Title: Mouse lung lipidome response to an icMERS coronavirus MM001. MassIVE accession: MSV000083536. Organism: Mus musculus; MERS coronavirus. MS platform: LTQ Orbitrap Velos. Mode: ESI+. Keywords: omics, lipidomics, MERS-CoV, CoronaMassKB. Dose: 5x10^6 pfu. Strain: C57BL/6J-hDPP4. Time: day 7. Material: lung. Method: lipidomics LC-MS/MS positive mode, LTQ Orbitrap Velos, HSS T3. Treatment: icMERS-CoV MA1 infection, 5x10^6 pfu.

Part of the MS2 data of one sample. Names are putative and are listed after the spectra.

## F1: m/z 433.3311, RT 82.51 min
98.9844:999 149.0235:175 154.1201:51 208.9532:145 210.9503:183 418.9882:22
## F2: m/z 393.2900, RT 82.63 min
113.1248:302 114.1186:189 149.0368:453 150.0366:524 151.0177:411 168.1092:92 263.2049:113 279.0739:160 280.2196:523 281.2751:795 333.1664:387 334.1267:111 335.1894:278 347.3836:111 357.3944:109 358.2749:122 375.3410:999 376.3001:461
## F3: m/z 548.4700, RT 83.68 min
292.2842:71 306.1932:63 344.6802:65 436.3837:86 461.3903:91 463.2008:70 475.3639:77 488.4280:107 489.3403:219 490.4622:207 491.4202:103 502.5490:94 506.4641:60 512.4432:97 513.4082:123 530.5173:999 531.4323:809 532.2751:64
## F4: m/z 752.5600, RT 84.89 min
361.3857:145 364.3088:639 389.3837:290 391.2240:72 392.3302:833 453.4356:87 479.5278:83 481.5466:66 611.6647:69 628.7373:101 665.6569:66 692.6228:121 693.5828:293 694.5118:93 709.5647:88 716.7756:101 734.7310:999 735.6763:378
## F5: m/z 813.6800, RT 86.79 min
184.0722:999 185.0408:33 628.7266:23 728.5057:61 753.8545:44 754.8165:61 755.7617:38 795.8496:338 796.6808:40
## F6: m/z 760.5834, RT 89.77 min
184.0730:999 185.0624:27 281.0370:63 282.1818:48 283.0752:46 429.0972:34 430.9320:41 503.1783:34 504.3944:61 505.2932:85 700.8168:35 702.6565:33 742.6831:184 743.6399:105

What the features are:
F1 (433.3311): Unknown.
F2 (393.2900): Not annotated.
F3 (548.4700): Unknown.
F4 (752.5600): Not annotated.
F5 (813.6800): SM 42:2;O2, C47H93N2O6P, [M+H]+; sphingomyelin by its class-specific fragments. Only the total of carbons and double bonds is known.
Peak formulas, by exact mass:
- 184.0722 C5H15NO4P+
F6 (760.5834): Fragments are those of a phosphatidylcholine. Mass fits PC 34:1, C42H82NO8P, as [M+H]+.
Peak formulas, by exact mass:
- 505.2932 C25H46O8P+
- 282.1818 C12H29NO4P+
- 184.0730 C5H15NO4P+
